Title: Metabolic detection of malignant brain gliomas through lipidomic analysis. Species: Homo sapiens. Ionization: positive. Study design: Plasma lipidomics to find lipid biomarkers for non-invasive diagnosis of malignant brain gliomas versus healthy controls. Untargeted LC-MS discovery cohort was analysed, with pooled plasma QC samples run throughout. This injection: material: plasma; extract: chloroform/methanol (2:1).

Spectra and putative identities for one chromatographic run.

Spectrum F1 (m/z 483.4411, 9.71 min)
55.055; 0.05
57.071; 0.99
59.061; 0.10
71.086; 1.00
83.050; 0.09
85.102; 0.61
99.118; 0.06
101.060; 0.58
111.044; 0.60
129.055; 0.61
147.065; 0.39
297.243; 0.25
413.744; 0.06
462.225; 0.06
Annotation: Ion C30H59O4+, likely [M+H]+ of C30H58O4; structure open.
Candidates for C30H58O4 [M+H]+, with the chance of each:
bis(10-methylundecyl) hexanedioate, CC(C)CCCCCCCCCOC(=O)CCCCC(=O)OCCCCCCCCCC(C)C, p=0.24
didodecyl hexanedioate, CCCCCCCCCCCCOC(=O)CCCCC(=O)OCCCCCCCCCCCC, p=0.09
bis(2-ethyldecyl) hexanedioate, CCCCCCCCC(CC)COC(=O)CCCCC(=O)OCC(CC)CCCCCCCC, p=0.05
bis(2-butyloctyl) hexanedioate, CCCCCCC(CCCC)COC(=O)CCCCC(=O)OCC(CCCC)CCCCCC, p=0.04
something else, p=0.58
Peak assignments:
m/z 297.243 C18H33O3+ (C12H26O lost)
m/z 147.065 C6H11O4+
m/z 129.055 C6H9O3+
m/z 111.044 C6H7O2+
m/z 101.060 C5H9O2+
m/z 99.118 C7H15+
m/z 85.102 C6H13+
m/z 83.050 C5H7O+
m/z 71.086 C5H11+
m/z 57.071 C4H9+
m/z 55.055 C4H7+

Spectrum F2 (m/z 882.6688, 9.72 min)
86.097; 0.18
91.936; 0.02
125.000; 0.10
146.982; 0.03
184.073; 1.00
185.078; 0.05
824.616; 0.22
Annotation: Not annotated.

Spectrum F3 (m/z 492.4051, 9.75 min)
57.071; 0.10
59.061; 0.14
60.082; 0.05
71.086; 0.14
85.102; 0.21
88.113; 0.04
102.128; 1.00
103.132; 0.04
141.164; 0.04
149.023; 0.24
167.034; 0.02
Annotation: The ion is C30H54NO4+. Class: Benzene and substituted derivatives.
Peak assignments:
m/z 149.023 C8H5O3+
m/z 141.164 C10H21+
m/z 85.102 C6H13+
m/z 71.086 C5H11+
m/z 57.071 C4H9+

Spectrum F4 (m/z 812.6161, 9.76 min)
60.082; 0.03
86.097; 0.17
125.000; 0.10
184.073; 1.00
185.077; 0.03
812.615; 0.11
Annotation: Fragments are those of a phosphatidylcholine. Mass fits PC 38:3, C46H86NO8P, as [M+H]+. Only the total of carbons and double bonds is known.
Peak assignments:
m/z 812.615 precursor
m/z 184.073 C5H15NO4P+
m/z 125.000 C2H6O4P+
m/z 86.097 C5H12N+

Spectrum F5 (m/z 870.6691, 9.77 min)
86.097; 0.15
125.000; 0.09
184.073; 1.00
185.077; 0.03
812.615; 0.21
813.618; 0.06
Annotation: No annotation.

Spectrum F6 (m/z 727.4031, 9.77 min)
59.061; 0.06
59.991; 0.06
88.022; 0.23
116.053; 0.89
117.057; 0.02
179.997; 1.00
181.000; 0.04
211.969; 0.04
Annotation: No annotation.

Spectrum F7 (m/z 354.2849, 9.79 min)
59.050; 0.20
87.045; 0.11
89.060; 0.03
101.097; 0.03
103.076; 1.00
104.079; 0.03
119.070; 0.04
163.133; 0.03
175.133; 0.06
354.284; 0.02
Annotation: Ion C17H40NO6+, likely [M+NH4]+ of C17H36O6; structure open.
Candidates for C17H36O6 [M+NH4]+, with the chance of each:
CCCCOCCOCCOCOCCOCCOCCCC, p=0.42
something else, p=0.58
Peak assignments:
m/z 354.284 precursor
m/z 175.133 C9H19O3+ (C8H21NO3 lost)
m/z 103.076 C5H11O2+
m/z 87.045 C4H7O2+
m/z 59.050 C3H7O+

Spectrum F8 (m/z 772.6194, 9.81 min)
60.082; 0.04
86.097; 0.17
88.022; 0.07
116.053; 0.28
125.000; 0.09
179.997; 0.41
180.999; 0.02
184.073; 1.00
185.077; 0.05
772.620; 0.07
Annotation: Lipid: PC O-36:2 (C44H86NO7P, [M+H]+).
Peak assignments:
m/z 772.620 precursor
m/z 184.073 C5H15NO4P+
m/z 179.997 C8H5O3P+•
m/z 125.000 C2H6O4P+
m/z 86.097 C5H12N+

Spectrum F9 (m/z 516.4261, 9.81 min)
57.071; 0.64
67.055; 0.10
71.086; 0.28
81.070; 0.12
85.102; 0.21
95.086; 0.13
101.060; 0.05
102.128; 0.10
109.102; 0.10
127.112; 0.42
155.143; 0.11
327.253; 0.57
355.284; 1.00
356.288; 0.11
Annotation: The ion is C29H58NO6+. Class: Glycerolipids.
Peak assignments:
m/z 355.284 C21H39O4+ (C8H19NO2 lost)
m/z 327.253 C19H35O4+ (C10H23NO2 lost)
m/z 155.143 C10H19O+
m/z 127.112 C8H15O+
m/z 109.102 C8H13+
m/z 101.060 C5H9O2+
m/z 95.086 C7H11+
m/z 85.102 C6H13+
m/z 81.070 C6H9+
m/z 71.086 C5H11+
m/z 67.055 C5H7+
m/z 57.071 C4H9+

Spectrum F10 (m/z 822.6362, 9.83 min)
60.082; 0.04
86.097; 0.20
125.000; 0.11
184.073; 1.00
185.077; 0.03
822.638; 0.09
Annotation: Lipid: PC O-40:5 (C48H88NO7P, [M+H]+). Only the total of carbons and double bonds is known.
Peak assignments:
m/z 822.638 precursor
m/z 184.073 C5H15NO4P+
m/z 125.000 C2H6O4P+
m/z 86.097 C5H12N+

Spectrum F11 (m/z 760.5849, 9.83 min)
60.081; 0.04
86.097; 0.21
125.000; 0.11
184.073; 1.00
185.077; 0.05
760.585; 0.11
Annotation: Level 3: PC 34:1 | C42H82NO8P | [M+H]+.
Peak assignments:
m/z 760.585 precursor
m/z 184.073 C5H15NO4P+
m/z 125.000 C2H6O4P+
m/z 86.097 C5H12N+

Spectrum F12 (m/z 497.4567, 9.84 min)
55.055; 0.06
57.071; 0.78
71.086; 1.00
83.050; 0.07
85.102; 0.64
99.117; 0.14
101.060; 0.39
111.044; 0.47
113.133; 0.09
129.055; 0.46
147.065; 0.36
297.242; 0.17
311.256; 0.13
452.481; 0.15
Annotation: The ion is C31H61O4+.
Peak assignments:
m/z 297.242 C18H33O3+
m/z 147.065 C6H11O4+
m/z 129.055 C6H9O3+
m/z 113.133 C8H17+
m/z 111.044 C6H7O2+
m/z 101.060 C5H9O2+
m/z 99.117 C7H15+
m/z 85.102 C6H13+
m/z 83.050 C5H7O+
m/z 71.086 C5H11+
m/z 57.071 C4H9+
m/z 55.055 C4H7+

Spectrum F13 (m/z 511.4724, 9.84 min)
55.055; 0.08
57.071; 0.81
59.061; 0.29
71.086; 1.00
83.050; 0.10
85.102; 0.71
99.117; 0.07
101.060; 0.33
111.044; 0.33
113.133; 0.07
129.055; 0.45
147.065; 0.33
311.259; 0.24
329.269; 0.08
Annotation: The ion is C32H63O4+. Class: Fatty Acyls.
Peak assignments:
m/z 329.269 C19H37O4+ (C13H26 lost)
m/z 311.259 C19H35O3+
m/z 147.065 C6H11O4+
m/z 129.055 C6H9O3+
m/z 113.133 C8H17+
m/z 111.044 C6H7O2+
m/z 101.060 C5H9O2+
m/z 99.117 C7H15+
m/z 85.102 C6H13+
m/z 83.050 C5H7O+
m/z 71.086 C5H11+
m/z 57.071 C4H9+
m/z 55.055 C4H7+

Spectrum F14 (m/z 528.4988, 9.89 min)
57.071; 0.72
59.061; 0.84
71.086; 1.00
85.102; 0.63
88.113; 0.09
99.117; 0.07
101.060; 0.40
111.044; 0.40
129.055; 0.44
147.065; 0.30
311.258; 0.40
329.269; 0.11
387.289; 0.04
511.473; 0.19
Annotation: Ion C32H66NO4+, likely [M+NH4]+ of C32H62O4; structure open.
Candidates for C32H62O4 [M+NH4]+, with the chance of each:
bis(11-methyldodecyl) hexanedioate, CC(C)CCCCCCCCCCOC(=O)CCCCC(=O)OCCCCCCCCCCC(C)C, p=0.16
ditridecyl hexanedioate, CCCCCCCCCCCCCOC(=O)CCCCC(=O)OCCCCCCCCCCCCC, p=0.12
something else, p=0.72
Peak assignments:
m/z 511.473 C32H63O4+ (NH3 lost)
m/z 329.269 C19H37O4+ (C13H29N lost)
m/z 147.065 C6H11O4+
m/z 129.055 C6H9O3+
m/z 111.044 C6H7O2+
m/z 101.060 C5H9O2+
m/z 99.117 C7H15+
m/z 85.102 C6H13+
m/z 71.086 C5H11+
m/z 57.071 C4H9+

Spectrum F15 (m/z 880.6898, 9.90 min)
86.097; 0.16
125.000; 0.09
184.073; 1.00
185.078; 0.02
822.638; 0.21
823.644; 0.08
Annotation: No confident match or formula.

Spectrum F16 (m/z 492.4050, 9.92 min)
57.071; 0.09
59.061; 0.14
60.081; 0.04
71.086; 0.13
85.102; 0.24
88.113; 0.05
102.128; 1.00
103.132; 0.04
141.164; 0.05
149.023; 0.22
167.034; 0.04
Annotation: The ion is C30H54NO4+.
Peak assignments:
m/z 149.023 C8H5O3+
m/z 141.164 C10H21+
m/z 85.102 C6H13+
m/z 71.086 C5H11+
m/z 57.071 C4H9+

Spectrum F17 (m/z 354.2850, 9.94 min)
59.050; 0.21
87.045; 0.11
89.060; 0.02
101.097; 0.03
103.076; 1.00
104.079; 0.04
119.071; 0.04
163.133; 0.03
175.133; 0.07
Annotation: Ion C17H40NO6+, likely [M+NH4]+ of C17H36O6; structure open.
Candidates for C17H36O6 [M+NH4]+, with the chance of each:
CCCCOCCOCCOCOCCOCCOCCCC, p=0.42
something else, p=0.58
Peak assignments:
m/z 175.133 C9H19O3+ (C8H21NO3 lost)
m/z 103.076 C5H11O2+
m/z 87.045 C4H7O2+
m/z 59.050 C3H7O+

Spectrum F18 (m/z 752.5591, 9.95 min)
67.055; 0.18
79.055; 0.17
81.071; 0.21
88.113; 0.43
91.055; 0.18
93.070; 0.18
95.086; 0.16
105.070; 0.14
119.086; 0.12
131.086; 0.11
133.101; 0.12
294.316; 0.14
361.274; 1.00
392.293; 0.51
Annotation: [M+H]+ of C43H78NO7P. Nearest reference: PE O-38:5; the fit is partial. Sum composition; the individual chains are not resolved.
Peak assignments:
m/z 392.293 C20H43NO4P+
m/z 361.274 C23H37O3+
m/z 294.316 C20H40N+
m/z 133.101 C10H13+
m/z 131.086 C10H11+
m/z 119.086 C9H11+
m/z 105.070 C8H9+
m/z 95.086 C7H11+
m/z 93.070 C7H9+
m/z 91.055 C7H7+

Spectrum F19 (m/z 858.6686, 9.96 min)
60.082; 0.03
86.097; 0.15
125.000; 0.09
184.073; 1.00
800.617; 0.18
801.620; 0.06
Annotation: No confident match or formula.

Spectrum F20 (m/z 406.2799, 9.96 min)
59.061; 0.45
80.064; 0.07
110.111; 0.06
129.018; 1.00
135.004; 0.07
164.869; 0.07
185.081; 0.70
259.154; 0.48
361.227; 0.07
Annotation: Ion C20H40NO7+, likely [M+NH4]+ of C20H36O7; structure open. Class: Carboxylic acids and derivatives.
Candidates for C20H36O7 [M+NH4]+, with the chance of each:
CCCCCCOC(=O)C(O)(CC(=O)OCCCC)CC(=O)OCCCC, p=0.28
CCCCCCOC(=O)CC(O)(CC(=O)OCCCC)C(=O)OCCCC (in silico), p=0.15
tributyl 2-ethoxypropane-1,2,3-tricarboxylate, CCCCOC(=O)CC(CC(=O)OCCCC)(OCC)C(=O)OCCCC, p=0.04
something else, p=0.53
Peak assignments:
m/z 259.154 C13H23O5+ (C7H17NO2 lost)
m/z 185.081 C9H13O4+
m/z 129.018 C5H5O4+

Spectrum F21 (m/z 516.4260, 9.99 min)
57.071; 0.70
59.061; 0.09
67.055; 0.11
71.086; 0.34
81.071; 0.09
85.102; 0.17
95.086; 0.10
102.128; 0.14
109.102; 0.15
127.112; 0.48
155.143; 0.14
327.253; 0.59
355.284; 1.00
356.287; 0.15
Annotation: The ion is C29H58NO6+. Class: Glycerolipids.
Peak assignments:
m/z 355.284 C21H39O4+ (C8H19NO2 lost)
m/z 327.253 C19H35O4+ (C10H23NO2 lost)
m/z 155.143 C10H19O+
m/z 127.112 C8H15O+
m/z 109.102 C8H13+
m/z 95.086 C7H11+
m/z 85.102 C6H13+
m/z 81.071 C6H9+
m/z 71.086 C5H11+
m/z 67.055 C5H7+
m/z 57.071 C4H9+

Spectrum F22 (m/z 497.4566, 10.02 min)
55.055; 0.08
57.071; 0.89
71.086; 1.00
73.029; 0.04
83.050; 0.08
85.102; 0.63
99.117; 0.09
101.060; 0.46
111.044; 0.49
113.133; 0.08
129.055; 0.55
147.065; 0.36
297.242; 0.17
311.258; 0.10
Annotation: The ion is C31H61O4+. Class: Fatty Acyls.
Peak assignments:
m/z 311.258 C19H35O3+ (C12H26O lost)
m/z 297.242 C18H33O3+
m/z 147.065 C6H11O4+
m/z 129.055 C6H9O3+
m/z 113.133 C8H17+
m/z 111.044 C6H7O2+
m/z 101.060 C5H9O2+
m/z 99.117 C7H15+
m/z 85.102 C6H13+
m/z 83.050 C5H7O+
m/z 71.086 C5H11+
m/z 57.071 C4H9+
m/z 55.055 C4H7+

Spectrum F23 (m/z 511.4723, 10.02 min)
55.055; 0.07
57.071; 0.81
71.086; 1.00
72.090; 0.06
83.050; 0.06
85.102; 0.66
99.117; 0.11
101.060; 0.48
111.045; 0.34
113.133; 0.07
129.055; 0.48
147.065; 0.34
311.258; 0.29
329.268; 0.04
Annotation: The ion is C32H63O4+.
Peak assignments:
m/z 311.258 C19H35O3+
m/z 147.065 C6H11O4+
m/z 129.055 C6H9O3+
m/z 113.133 C8H17+
m/z 111.045 C6H7O2+
m/z 101.060 C5H9O2+
m/z 99.117 C7H15+
m/z 85.102 C6H13+
m/z 83.050 C5H7O+
m/z 71.086 C5H11+
m/z 57.071 C4H9+
m/z 55.055 C4H7+

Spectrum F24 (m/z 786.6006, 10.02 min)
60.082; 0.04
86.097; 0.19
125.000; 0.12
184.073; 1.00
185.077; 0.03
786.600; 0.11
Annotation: phosphatidylcholine; PC 36:2; C44H84NO8P; [M+H]+. Only the total of carbons and double bonds is known.
Peak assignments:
m/z 786.600 precursor
m/z 184.073 C5H15NO4P+
m/z 125.000 C2H6O4P+
m/z 86.097 C5H12N+

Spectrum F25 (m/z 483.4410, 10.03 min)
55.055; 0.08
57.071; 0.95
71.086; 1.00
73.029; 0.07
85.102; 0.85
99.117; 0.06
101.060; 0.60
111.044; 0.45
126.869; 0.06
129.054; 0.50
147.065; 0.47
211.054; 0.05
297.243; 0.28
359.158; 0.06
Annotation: Ion C30H59O4+, likely [M+H]+ of C30H58O4; structure open.
Candidates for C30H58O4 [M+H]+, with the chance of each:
bis(10-methylundecyl) hexanedioate, CC(C)CCCCCCCCCOC(=O)CCCCC(=O)OCCCCCCCCCC(C)C, p=0.24
didodecyl hexanedioate, CCCCCCCCCCCCOC(=O)CCCCC(=O)OCCCCCCCCCCCC, p=0.09
bis(2-ethyldecyl) hexanedioate, CCCCCCCCC(CC)COC(=O)CCCCC(=O)OCC(CC)CCCCCCCC, p=0.05
bis(2-butyloctyl) hexanedioate, CCCCCCC(CCCC)COC(=O)CCCCC(=O)OCC(CCCC)CCCCCC, p=0.04
something else, p=0.58
Peak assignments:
m/z 297.243 C18H33O3+ (C12H26O lost)
m/z 147.065 C6H11O4+
m/z 129.054 C6H9O3+
m/z 111.044 C6H7O2+
m/z 101.060 C5H9O2+
m/z 99.117 C7H15+
m/z 85.102 C6H13+
m/z 73.029 C3H5O2+
m/z 71.086 C5H11+
m/z 57.071 C4H9+
m/z 55.055 C4H7+

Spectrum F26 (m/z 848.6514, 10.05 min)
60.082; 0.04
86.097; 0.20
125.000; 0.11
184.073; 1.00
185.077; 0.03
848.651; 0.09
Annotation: Lipid: PC O-42:6 (C50H90NO7P, [M+H]+). Sum composition; the individual chains are not resolved.
Peak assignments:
m/z 848.651 precursor
m/z 184.073 C5H15NO4P+
m/z 125.000 C2H6O4P+
m/z 86.097 C5H12N+

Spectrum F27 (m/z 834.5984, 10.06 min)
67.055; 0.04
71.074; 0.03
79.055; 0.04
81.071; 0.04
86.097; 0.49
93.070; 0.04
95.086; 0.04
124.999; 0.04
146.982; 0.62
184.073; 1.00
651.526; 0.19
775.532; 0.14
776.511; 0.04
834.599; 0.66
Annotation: [M+H]+ of PC 40:6, C48H84NO8P.
Peak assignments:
m/z 834.599 precursor
m/z 775.532 C45H76O8P+ (C3H9N lost)
m/z 184.073 C5H15NO4P+
m/z 95.086 C7H11+
m/z 93.070 C7H9+
m/z 86.097 C5H12N+
m/z 79.055 C6H7+
m/z 67.055 C5H7+

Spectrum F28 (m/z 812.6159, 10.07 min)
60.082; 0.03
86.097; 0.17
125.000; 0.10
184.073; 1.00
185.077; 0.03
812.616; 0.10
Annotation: Lipid: PC 38:3 (C46H86NO8P, [M+H]+).
Peak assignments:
m/z 812.616 precursor
m/z 184.073 C5H15NO4P+
m/z 125.000 C2H6O4P+
m/z 86.097 C5H12N+

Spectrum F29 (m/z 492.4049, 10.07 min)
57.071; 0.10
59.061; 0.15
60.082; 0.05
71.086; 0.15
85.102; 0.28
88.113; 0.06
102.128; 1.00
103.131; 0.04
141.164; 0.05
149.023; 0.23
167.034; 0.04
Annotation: The ion is C30H54NO4+.
Peak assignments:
m/z 167.034 C8H7O4+
m/z 149.023 C8H5O3+
m/z 141.164 C10H21+
m/z 85.102 C6H13+
m/z 71.086 C5H11+
m/z 57.071 C4H9+

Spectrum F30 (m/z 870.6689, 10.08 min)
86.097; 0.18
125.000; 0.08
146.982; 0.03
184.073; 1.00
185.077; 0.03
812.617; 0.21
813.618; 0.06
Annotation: Not annotated.

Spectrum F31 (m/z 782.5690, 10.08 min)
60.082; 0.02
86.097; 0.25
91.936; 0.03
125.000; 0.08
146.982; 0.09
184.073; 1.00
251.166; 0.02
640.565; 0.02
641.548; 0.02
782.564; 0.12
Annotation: The ion is C42H82NNaO8P+. Class: Glycerophospholipids.
Peak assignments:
m/z 782.564 precursor
m/z 146.982 C2H5NaO4P+
m/z 86.097 C5H12N+

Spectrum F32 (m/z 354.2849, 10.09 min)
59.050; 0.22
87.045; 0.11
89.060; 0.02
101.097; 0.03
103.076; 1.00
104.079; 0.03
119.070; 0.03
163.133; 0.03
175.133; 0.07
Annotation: Ion C17H40NO6+, likely [M+NH4]+ of C17H36O6; structure open.
Candidates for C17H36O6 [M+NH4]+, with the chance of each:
CCCCOCCOCCOCOCCOCCOCCCC, p=0.42
something else, p=0.58
Peak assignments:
m/z 175.133 C9H19O3+ (C8H21NO3 lost)
m/z 103.076 C5H11O2+
m/z 87.045 C4H7O2+
m/z 59.050 C3H7O+

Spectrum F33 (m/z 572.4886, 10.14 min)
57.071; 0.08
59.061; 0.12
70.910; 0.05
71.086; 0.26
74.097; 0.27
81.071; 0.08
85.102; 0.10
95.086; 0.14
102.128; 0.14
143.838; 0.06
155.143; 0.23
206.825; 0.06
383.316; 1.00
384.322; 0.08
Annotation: The ion is C33H66NO6+.
Peak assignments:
m/z 383.316 C23H43O4+ (C10H23NO2 lost)
m/z 155.143 C10H19O+
m/z 95.086 C7H11+
m/z 85.102 C6H13+
m/z 81.071 C6H9+
m/z 71.086 C5H11+
m/z 57.071 C4H9+
